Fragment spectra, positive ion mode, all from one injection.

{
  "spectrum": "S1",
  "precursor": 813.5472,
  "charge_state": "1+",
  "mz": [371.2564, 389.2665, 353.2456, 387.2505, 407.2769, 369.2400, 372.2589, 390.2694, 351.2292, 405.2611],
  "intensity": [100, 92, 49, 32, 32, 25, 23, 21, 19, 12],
  "ion": ["C24H35O3+", "C24H37O4+", "C24H33O2+", "C24H35O4+", "C24H39O5+", "C24H33O3+", "", "", "C24H31O2+", "C24H37O5+"]
}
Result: Composition C48H77O10+; not identified further. RT = 6.2 min

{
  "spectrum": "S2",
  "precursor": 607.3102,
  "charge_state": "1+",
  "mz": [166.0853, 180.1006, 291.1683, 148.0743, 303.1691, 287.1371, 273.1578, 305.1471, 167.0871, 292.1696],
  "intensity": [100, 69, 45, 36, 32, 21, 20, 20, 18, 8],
  "ion": ["C9H12NO2+", "C10H14NO2+", "", "C9H10NO+", "C17H23N2O3+", "", "", "", "", ""]
}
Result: Ion C33H43N4O7+, likely [M+H]+ of C33H42N4O7; structure open. Likely class: Tetrapyrroles and derivatives. RT = 6.4 min

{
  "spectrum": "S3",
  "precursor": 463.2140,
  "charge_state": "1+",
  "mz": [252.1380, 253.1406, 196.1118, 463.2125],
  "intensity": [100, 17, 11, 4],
  "ion": ["C17H18NO+", "", "C14H14N+", "precursor"]
}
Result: [M+H]+ of C28H31ClN2O2: desmethyl loperamide, CNC(=O)C(CCN1CCC(O)(c2ccc(Cl)cc2)CC1)(c1ccccc1)c1ccccc1. RT = 6.4 min.
Ranked candidates for C28H31ClN2O2 [M+H]+: desmethyl loperamide, CNC(=O)C(CCN1CCC(O)(c2ccc(Cl)cc2)CC1)(c1ccccc1)c1ccccc1 99%; none of these 1%

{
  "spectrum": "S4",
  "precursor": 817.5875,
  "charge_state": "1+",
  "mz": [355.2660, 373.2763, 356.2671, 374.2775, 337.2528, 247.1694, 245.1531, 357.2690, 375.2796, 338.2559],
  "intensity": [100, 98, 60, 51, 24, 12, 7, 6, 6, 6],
  "ion": ["C24H35O2+", "C24H37O3+", "", "", "C24H33O+", "C16H23O2+", "C16H21O2+", "", "", ""]
}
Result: Composition C48H81O10+; not identified further. Likely class: Steroids and steroid derivatives. RT = 6.4 min.
Ranked candidates for C24H40O5 [2M+H]+: cholic acid, CC(CCC(=O)O)C1CCC2C3C(O)CC4CC(O)CCC4(C)C3CC(O)C12C 30%; none of these 70%

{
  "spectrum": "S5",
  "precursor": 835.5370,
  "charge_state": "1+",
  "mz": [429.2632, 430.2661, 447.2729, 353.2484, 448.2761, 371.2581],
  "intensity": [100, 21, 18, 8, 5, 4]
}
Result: Composition C48H76NaO10+; not identified further. Likely class: Steroids and steroid derivatives. RT = 6.5 min

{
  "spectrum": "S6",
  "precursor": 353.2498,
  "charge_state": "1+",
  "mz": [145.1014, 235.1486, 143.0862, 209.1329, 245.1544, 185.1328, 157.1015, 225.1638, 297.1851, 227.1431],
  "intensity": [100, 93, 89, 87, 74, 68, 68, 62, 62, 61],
  "ion": ["C11H13+", "C18H19+", "C11H11+", "C16H17+", "C16H21O2+", "C14H17+", "C12H13+", "C17H21+", "C20H25O2+ (loss of C4H8)", "C16H19O+"]
}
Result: Composition C24H33O2+; not identified further. Likely class: Steroids and steroid derivatives. RT = 6.6 min

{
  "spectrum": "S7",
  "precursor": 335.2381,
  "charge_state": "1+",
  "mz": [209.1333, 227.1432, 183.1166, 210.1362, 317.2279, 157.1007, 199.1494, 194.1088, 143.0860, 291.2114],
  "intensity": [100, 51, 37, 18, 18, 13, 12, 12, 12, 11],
  "ion": ["C16H17+", "C16H19O+", "C14H15+", "", "C24H29+ (loss of H2O)", "C12H13+", "C15H19+", "", "C11H11+", "C22H27+ (loss of C2H4O)"]
}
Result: Composition C24H31O+; not identified further. RT = 6.6 min

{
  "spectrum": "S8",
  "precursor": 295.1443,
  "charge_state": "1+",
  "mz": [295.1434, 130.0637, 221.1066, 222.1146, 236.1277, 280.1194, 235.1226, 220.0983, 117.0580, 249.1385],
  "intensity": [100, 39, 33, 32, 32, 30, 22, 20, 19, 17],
  "ion": ["precursor", "C9H8N+", "C15H13N2+ (loss of C3H6O2)", "", "", "", "C16H15N2+ (loss of C2H4O2)", "", "", "C17H17N2+ (loss of CH2O2)"]
}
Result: Composition C18H19N2O2+; not identified further. Likely class: Indoles and derivatives. RT = 6.8 min

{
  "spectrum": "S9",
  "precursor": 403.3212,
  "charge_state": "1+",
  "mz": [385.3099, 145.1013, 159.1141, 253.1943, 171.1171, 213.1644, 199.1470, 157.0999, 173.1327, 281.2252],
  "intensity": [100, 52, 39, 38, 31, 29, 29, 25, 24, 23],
  "ion": ["C26H41O2+ (loss of H2O)", "C11H13+", "", "", "C13H15+", "C16H21+", "C15H19+", "C12H13+", "C13H17+", ""]
}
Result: Ion C26H43O3+, likely [M+H-2H2O]+ of C26H46O5; structure open. RT = 6.9 min.
Ranked candidates for C26H46O5 [M+H-2H2O]+: CC(CCC(O)CCO)C1CCC2C3C(O)CC4CC(O)CCC4(C)C3CC(O)C12C 12%; CC(O)C(O)CCC(C)C1CCC2C3C(O)CC4CC(O)CCC4(C)C3CC(O)C12C 6%; CC(CCCC(O)CO)C1CCC2C3C(O)CC4CC(O)CCC4(C)C3CC(O)C12C (in silico) 5%; none of these 77%

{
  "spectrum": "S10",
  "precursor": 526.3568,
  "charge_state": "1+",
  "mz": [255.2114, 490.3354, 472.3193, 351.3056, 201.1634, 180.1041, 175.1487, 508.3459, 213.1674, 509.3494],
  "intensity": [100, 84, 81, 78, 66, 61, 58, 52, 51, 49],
  "ion": ["", "C29H48NO3S+ (loss of 2 H2O)", "C29H46NO2S+ (loss of 3 H2O)", "", "C15H21+", "C7H18NO2S+", "C13H19+", "C29H50NO4S+ (loss of H2O)", "C13H25S+", ""]
}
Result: Ion C29H52NO5S+, likely [M+H]+ of C29H51NO5S; structure open. Likely class: Steroids and steroid derivatives. RT = 7.0 min

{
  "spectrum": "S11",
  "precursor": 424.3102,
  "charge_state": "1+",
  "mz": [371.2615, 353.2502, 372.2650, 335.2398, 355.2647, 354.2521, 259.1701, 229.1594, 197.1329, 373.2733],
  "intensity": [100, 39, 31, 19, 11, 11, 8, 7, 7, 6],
  "ion": ["", "C24H33O2+ (loss of H9NO3)", "", "", "", "", "", "C16H21O+", "C15H17+", ""]
}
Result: Composition C24H42NO5+; not identified further. Likely class: Steroids and steroid derivatives. RT = 7.0 min

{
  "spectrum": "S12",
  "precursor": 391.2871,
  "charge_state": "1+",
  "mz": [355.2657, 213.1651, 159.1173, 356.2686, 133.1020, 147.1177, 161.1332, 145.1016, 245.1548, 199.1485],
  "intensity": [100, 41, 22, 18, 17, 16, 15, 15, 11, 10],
  "ion": ["C24H35O2+ (loss of 2 H2O)", "C16H21+", "C12H15+", "", "C10H13+", "C11H15+", "C12H17+", "C11H13+", "C16H21O2+", "C15H19+"]
}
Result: cholic acid, CC(CCC(=O)O)C1CCC2C3C(O)CC4CC(O)CCC4(C)C3CC(O)C12C or a close isomer (C24H40O5, [M+H-H2O]+). Likely class: Steroids and steroid derivatives. RT = 7.1 min.
Ranked candidates: 3alpha,12alpha-Dihydroxy-5beta-chol-8-en-24-oic Acid, CC(CCC(=O)O)C1CCC2C3=C(CC(O)C21C)C1(C)CCC(O)CC1CC3 as [M+H]+ 16%; cholic acid, CC(CCC(=O)O)C1CCC2C3C(O)CC4CC(O)CCC4(C)C3CC(O)C12C as [M+H-H2O]+ 10%; avicholic acid, CC(CCC(=O)O)C1C(O)CC2C3C(O)CC4CC(O)CCC4(C)C3CCC21C as [M+H-H2O]+ 3%; none of these 71%

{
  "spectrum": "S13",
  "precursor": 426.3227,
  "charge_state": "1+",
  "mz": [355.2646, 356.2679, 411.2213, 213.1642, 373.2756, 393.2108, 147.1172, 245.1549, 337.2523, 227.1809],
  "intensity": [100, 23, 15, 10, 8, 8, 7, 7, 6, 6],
  "ion": ["C24H35O2+ (loss of H9NO3)", "", "", "C16H21+", "C24H37O3+ (loss of 2 H2O + NH3)", "", "C11H15+", "", "C24H33O+ (loss of H11NO4)", "C17H23+"]
}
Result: cholic acid, CC(CCC(=O)O)C1CCC2C3C(O)CC4CC(O)CCC4(C)C3CC(O)C12C or a close isomer (C24H40O5, [M+NH4]+). Likely class: Steroids and steroid derivatives. RT = 7.2 min.
Ranked candidates for C24H40O5 [M+NH4]+: cholic acid, CC(CCC(=O)O)C1CCC2C3C(O)CC4CC(O)CCC4(C)C3CC(O)C12C 28%; CC(CCC(=O)O)C1C(O)CC2C3C(O)CC4CCCCC4(C)C3CC(O)C21C 7%; CC(CCC(=O)O)C1CC(O)C2C3CCC4CC(O)CCC4(C)C3C(O)CC12C 7%; 1,3,12-Trihydroxycholan-24-oic acid, CC(CCC(=O)O)C1CCC2C3CCC4CC(O)CC(O)C4(C)C3CC(O)C12C 6%; avicholic acid, CC(CCC(=O)O)C1C(O)CC2C3C(O)CC4CC(O)CCC4(C)C3CCC21C 6%; none of these 46%

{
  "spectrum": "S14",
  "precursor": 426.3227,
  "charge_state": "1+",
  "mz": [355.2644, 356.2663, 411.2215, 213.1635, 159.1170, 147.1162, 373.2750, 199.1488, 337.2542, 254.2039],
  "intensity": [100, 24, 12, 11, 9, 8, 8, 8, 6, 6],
  "ion": ["C24H35O2+ (loss of H9NO3)", "", "", "C16H21+", "C12H15+", "C11H15+", "C24H37O3+ (loss of 2 H2O + NH3)", "C15H19+", "C24H33O+ (loss of H11NO4)", ""]
}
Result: cholic acid, CC(CCC(=O)O)C1CCC2C3C(O)CC4CC(O)CCC4(C)C3CC(O)C12C or a close isomer (C24H40O5, [M+NH4]+). Likely class: Steroids and steroid derivatives. RT = 7.2 min.
Ranked candidates for C24H40O5 [M+NH4]+: cholic acid, CC(CCC(=O)O)C1CCC2C3C(O)CC4CC(O)CCC4(C)C3CC(O)C12C 28%; CC(CCC(=O)O)C1C(O)CC2C3C(O)CC4CCCCC4(C)C3CC(O)C21C 7%; CC(CCC(=O)O)C1CC(O)C2C3CCC4CC(O)CCC4(C)C3C(O)CC12C 7%; 1,3,12-Trihydroxycholan-24-oic acid, CC(CCC(=O)O)C1CCC2C3CCC4CC(O)CC(O)C4(C)C3CC(O)C12C 6%; avicholic acid, CC(CCC(=O)O)C1C(O)CC2C3C(O)CC4CC(O)CCC4(C)C3CCC21C 6%; none of these 46%

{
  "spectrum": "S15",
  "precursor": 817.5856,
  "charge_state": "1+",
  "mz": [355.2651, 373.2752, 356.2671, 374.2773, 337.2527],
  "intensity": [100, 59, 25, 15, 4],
  "ion": ["C24H35O2+", "C24H37O3+", "", "", "C24H33O+"]
}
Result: Composition C48H81O10+; not identified further. Likely class: Steroids and steroid derivatives. RT = 7.2 min.
Ranked candidates for C24H40O5 [2M+H]+: cholic acid, CC(CCC(=O)O)C1CCC2C3C(O)CC4CC(O)CCC4(C)C3CC(O)C12C 30%; none of these 70%

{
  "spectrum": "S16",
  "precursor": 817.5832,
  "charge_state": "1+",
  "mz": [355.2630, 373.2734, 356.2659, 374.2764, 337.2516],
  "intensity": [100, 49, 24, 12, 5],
  "ion": ["C24H35O2+", "C24H37O3+", "", "", "C24H33O+"]
}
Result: Composition C48H81O10+; not identified further. Likely class: Steroids and steroid derivatives. RT = 7.3 min.
Ranked candidates for C24H40O5 [2M+H]+: cholic acid, CC(CCC(=O)O)C1CCC2C3C(O)CC4CC(O)CCC4(C)C3CC(O)C12C 30%; none of these 70%

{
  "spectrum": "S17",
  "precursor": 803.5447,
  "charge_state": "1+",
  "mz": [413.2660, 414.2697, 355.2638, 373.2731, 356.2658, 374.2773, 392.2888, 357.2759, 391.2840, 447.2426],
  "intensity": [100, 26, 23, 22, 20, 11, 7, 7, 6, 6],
  "ion": ["", "", "C24H35O2+", "", "", "", "", "", "", ""]
}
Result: Composition C48H76NaO8+; not identified further. Likely class: Steroids and steroid derivatives. RT = 7.8 min

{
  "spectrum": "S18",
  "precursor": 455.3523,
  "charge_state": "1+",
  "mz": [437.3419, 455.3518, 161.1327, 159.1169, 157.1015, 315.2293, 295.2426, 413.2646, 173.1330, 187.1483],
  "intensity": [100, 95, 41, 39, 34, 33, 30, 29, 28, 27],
  "ion": ["C30H45O2+ (loss of H2O)", "precursor", "C12H17+", "C12H15+", "C12H13+", "C21H31O2+", "C22H31+", "", "C13H17+", "C14H19+"]
}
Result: Composition C30H47O3+; not identified further. RT = 7.8 min

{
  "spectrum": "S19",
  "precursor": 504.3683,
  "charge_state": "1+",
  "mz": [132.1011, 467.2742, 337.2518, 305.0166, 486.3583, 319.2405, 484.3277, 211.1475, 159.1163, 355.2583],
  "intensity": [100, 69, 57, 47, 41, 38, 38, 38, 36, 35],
  "ion": ["C6H14NO2+", "", "", "", "C30H48NO4+ (loss of H2O)", "", "", "C16H19+", "C12H15+", "C24H35O2+"]
}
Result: Composition C30H50NO5+; not identified further. RT = 8.1 min

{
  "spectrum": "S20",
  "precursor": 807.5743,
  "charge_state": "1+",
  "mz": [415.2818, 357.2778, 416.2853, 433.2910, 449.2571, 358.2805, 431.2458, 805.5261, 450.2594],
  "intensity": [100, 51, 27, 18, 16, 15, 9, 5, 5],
  "ion": ["", "", "", "", "C25H37O7+", "", "C25H35O6+", "", ""]
}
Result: Composition C48H80NaO8+; not identified further. RT = 8.3 min

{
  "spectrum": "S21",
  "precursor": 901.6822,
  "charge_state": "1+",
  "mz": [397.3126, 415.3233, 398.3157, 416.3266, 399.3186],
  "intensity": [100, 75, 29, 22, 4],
  "ion": ["C27H41O2+", "C27H43O3+", "", "", ""]
}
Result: Composition C54H93O10+; not identified further. RT = 8.5 min.
Ranked candidates for C27H46O5 [2M+H]+: trihydroxycholestanoic acid, CC(CCCC(C)C1CCC2C3C(O)CC4CC(O)CCC4(C)C3CC(O)C12C)C(=O)O 30%; CCC1C(O)C2C(CC(O)C3(C)C(C(C)CC(C)C(=O)O)CCC23)C2(C)CCC(O)CC12 6%; CC(CCCC(C)C1CC(O)C2C3C(O)CC4CC(O)CCC4(C)C3CCC12C)C(=O)O 4%; none of these 60%

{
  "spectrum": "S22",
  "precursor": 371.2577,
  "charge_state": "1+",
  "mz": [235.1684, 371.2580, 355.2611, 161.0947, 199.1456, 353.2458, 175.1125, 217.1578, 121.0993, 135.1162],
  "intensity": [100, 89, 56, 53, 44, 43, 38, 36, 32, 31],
  "ion": ["C15H23O2+", "precursor", "", "C11H13O+", "C15H19+", "C24H33O2+ (loss of H2O)", "C12H15O+", "C15H21O+", "C9H13+", "C10H15+"]
}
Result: Composition C24H35O3+; not identified further. RT = 9.1 min.
Ranked candidates for C24H34O3 [M+H]+: CC(CCC(=O)O)C1CCC2C3=CC=C4CC(=O)CCC4(C)C3CCC21C 15%; none of these 85%

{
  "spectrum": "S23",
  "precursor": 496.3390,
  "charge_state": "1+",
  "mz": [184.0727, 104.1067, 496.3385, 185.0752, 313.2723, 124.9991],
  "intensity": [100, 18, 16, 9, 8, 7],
  "ion": ["C5H15NO4P+", "C5H14NO+", "precursor", "", "C19H37O3+", "C2H6O4P+"]
}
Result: Composition C24H51NO7P+; not identified further. Likely class: Glycerophospholipids. RT = 9.1 min

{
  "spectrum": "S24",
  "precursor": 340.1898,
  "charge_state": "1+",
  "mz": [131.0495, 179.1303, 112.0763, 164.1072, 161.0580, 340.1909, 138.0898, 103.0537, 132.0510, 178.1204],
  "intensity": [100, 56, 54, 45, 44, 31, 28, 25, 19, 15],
  "ion": ["C9H7O+", "", "C6H10NO+", "C10H14NO+", "C10H9O2+", "precursor", "C8H12NO+", "C8H7+", "", "C11H16NO+"]
}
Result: Composition C21H26NO3+; not identified further. RT = 9.2 min

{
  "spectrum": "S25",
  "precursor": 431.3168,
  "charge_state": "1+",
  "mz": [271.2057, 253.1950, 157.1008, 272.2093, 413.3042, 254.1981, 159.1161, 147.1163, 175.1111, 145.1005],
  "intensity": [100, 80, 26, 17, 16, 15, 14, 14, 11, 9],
  "ion": ["C19H27O+", "C19H25+", "C12H13+", "", "C27H41O3+ (loss of H2O)", "", "C12H15+", "C11H15+", "C12H15O+", "C11H13+"]
}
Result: Ion C27H43O4+, likely [M+H]+ of C27H42O4; structure open. Likely class: Steroids and steroid derivatives. RT = 9.4 min

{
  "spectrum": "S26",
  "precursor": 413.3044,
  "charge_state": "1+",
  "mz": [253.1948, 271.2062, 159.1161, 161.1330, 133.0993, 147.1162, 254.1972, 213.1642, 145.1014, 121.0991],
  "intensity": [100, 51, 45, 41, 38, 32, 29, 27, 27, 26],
  "ion": ["C19H25+", "C19H27O+", "C12H15+", "C12H17+", "C10H13+", "C11H15+", "", "C16H21+", "C11H13+", "C9H13+"]
}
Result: Composition C27H41O3+; not identified further. RT = 9.4 min.
Ranked candidates for C27H40O3 [M+H]+: Episceptrumgenin, C=C1CCC2(OC1)OC1CC3C4CC=C5CC(O)CCC5(C)C4CCC3(C)C1C2C 6%; CC1COC23OC4CC5C6CCC7CC(=O)CCC7(C)C6CCC5(C)C4C2(C)C3C1 5%; none of these 89%

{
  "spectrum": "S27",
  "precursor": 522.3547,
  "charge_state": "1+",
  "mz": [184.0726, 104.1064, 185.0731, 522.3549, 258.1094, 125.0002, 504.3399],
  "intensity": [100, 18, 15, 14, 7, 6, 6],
  "ion": ["C5H15NO4P+", "C5H14NO+", "", "precursor", "", "C2H6O4P+", "C26H51NO6P+ (loss of H2O)"]
}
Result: Composition C26H53NO7P+; not identified further. Likely class: Glycerophospholipids. RT = 9.4 min

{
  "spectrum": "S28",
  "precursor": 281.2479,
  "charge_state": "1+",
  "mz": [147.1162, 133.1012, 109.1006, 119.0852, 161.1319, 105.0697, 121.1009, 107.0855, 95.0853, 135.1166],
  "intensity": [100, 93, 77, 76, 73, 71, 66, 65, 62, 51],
  "ion": ["C11H15+", "C10H13+", "C8H13+", "C9H11+", "", "C8H9+", "C9H13+", "C8H11+", "C7H11+", "C10H15+"]
}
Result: Composition C18H33O2+; not identified further. RT = 9.6 min

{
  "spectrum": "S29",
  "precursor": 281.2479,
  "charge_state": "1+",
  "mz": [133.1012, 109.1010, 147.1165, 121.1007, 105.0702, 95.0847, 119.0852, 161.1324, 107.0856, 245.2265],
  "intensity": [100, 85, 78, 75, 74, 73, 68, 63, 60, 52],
  "ion": ["C10H13+", "C8H13+", "C11H15+", "C9H13+", "C8H9+", "C7H11+", "C9H11+", "", "C8H11+", "C18H29+ (loss of 2 H2O)"]
}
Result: Composition C18H33O2+; not identified further. Another ion of the same compound would help confirm this. RT = 9.6 min

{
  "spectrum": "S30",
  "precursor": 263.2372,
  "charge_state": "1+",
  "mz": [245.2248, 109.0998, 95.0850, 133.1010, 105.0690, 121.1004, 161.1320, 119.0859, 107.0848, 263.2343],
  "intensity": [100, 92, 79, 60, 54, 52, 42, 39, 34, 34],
  "ion": ["C18H29+ (loss of H2O)", "C8H13+", "C7H11+", "C10H13+", "C8H9+", "C9H13+", "C12H17+", "C9H11+", "C8H11+", "precursor"]
}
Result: Composition C18H31O+; not identified further. Likely class: Fatty Acyls. RT = 9.6 min

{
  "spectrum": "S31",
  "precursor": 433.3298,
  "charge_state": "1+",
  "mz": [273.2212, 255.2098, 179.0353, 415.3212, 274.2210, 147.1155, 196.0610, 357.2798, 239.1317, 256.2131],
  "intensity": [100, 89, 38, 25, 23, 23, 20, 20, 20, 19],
  "ion": ["C19H29O+", "C19H27+", "C9H7O4+", "C27H43O3+ (loss of H2O)", "", "C11H15+", "", "C24H37O2+ (loss of C3H8O2)", "", ""]
}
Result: Ion C27H45O4+, likely [M+H]+ of C27H44O4; structure open. RT = 9.9 min

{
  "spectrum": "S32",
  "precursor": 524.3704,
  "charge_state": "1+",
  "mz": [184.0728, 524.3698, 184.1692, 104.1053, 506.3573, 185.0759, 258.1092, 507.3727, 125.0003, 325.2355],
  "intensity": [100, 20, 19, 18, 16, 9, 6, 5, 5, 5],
  "ion": ["C5H15NO4P+", "precursor", "C11H22NO+", "C5H14NO+", "C26H53NO6P+ (loss of H2O)", "", "", "", "C2H6O4P+", ""]
}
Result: Composition C26H55NO7P+; not identified further. Likely class: Glycerophospholipids. RT = 10.1 min

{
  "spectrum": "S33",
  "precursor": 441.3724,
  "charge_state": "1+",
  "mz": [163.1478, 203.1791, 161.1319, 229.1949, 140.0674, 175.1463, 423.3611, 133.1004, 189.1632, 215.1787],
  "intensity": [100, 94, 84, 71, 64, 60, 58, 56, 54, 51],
  "ion": ["C12H19+", "C15H23+", "C12H17+", "C17H25+", "", "C13H19+", "C30H47O+ (loss of H2O)", "C10H13+", "C14H21+", "C16H23+"]
}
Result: Composition C30H49O2+; not identified further. Likely class: Prenol lipids. RT = 10.4 min

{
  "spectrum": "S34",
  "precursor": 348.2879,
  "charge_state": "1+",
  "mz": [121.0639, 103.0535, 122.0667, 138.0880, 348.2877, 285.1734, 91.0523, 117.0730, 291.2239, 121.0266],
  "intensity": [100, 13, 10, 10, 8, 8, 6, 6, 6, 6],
  "ion": ["C8H9O+", "C8H7+", "", "", "precursor", "", "C7H7+", "", "", "C7H5O2+"]
}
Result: Composition C22H38NO2+; not identified further. RT = 10.8 min

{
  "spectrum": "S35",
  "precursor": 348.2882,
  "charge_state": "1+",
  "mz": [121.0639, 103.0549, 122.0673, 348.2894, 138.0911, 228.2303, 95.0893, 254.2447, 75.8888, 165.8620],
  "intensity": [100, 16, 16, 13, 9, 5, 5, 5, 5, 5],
  "ion": ["C8H9O+", "C8H7+", "", "precursor", "C8H12NO+", "C14H30NO+", "", "C16H32NO+ (loss of C6H6O)", "", ""]
}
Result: Composition C22H38NO2+; not identified further. RT = 10.8 min

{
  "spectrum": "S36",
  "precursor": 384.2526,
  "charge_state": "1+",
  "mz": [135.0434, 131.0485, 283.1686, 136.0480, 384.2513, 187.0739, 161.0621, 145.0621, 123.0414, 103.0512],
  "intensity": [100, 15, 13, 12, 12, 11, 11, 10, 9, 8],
  "ion": ["C8H7O2+", "C9H7O+", "C19H23O2+", "", "precursor", "C12H11O2+", "", "", "", ""]
}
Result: Composition C24H34NO3+; not identified further. RT = 10.9 min

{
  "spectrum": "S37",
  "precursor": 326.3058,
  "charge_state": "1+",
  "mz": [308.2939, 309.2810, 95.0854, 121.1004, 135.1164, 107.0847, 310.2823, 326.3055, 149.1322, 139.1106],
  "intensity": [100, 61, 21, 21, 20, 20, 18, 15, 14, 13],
  "ion": ["C20H38NO+ (loss of H2O)", "C20H37O2+ (loss of NH3)", "C7H11+", "C9H13+", "C10H15+", "C8H11+", "", "precursor", "C11H17+", "C9H15O+"]
}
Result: [M+H]+ of NAE 18:1, C20H39NO2. RT = 11.0 min

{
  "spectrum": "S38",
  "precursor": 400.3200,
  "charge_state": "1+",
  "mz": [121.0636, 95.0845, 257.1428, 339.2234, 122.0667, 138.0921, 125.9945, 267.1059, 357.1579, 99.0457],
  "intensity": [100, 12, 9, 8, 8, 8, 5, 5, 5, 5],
  "ion": ["C8H9O+", "C7H11+", "", "", "", "C8H12NO+", "", "", "", ""]
}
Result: Composition C26H42NO2+; not identified further. RT = 11.4 min

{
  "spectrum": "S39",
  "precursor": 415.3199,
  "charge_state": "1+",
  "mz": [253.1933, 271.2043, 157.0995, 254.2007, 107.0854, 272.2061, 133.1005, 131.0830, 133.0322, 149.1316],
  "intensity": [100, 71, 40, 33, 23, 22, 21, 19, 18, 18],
  "ion": ["C19H25+", "C19H27O+", "C12H13+", "", "C8H11+", "", "C10H13+", "", "", "C11H17+"]
}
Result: Composition C27H43O3+; not identified further. RT = 12.0 min.
Ranked candidates for C27H42O3 [M+H]+: Pseudodiosgenin, CC1=C(CCC(C)CO)OC2CC3C4CC=C5CC(O)CCC5(C)C4CCC3(C)C12 5%; 3beta-HYDROXYISOALLOSPIROST-9(11)-ENE, CC1CCC2(OC1)OC1CC3C4CCC5CC(O)CCC5(C)C4=CCC3(C)C1C2C 5%; diosgenin, CC1CCC2(OC1)OC1CC3C4CC=C5CC(O)CCC5(C)C4CCC3(C)C1C2C 3%; none of these 87%

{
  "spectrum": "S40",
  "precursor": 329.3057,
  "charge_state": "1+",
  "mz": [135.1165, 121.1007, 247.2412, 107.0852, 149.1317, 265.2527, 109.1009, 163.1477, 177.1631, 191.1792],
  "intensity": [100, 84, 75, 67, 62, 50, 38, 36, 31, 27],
  "ion": ["C10H15+", "C9H13+", "C18H31+ (loss of C2H10O3)", "C8H11+", "C11H17+", "C18H33O+ (loss of C2H8O2)", "C8H13+", "C12H19+", "C13H21+", ""]
}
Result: Ion C20H41O3+, likely [M+H]+ of C20H40O3; structure open. Likely class: Fatty Acyls. RT = 12.4 min.
Ranked candidates for C20H40O3 [M+H]+: ethyl 18-hydroxyoctadecanoate, CCOC(=O)CCCCCCCCCCCCCCCCCO 8%; ethyl 12-hydroxyoctadecanoate, CCCCCCC(O)CCCCCCCCCCC(=O)OCC 6%; ethyl 10-hydroxyoctadecanoate, CCCCCCCCC(O)CCCCCCCCC(=O)OCC 4%; none of these 82%

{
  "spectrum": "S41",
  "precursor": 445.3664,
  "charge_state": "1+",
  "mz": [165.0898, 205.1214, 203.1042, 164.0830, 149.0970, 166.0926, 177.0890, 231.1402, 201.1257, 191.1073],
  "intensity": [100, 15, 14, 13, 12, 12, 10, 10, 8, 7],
  "ion": ["C10H13O2+", "C13H17O2+", "C13H15O2+", "", "C10H13O+", "", "C11H13O2+", "", "C14H17O+", "C12H15O2+"]
}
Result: Composition C29H49O3+; not identified further. RT = 13.2 min.
Ranked candidates for C29H48O3 [M+H]+: Cc1c(C)c2c(c(C)c1O)CC(=O)C(C)(CCCC(C)CCCC(C)CCCC(C)C)O2 7%; Cc1c(C)c2c(c(C)c1O)CCC(C)(CCCC(C)CCCC(C)CCCC(C)C=O)O2 (in silico) 5%; none of these 88%

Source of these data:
The study covers: Homo sapiens, Rattus norvegicus
Instrument: maXis
Preparation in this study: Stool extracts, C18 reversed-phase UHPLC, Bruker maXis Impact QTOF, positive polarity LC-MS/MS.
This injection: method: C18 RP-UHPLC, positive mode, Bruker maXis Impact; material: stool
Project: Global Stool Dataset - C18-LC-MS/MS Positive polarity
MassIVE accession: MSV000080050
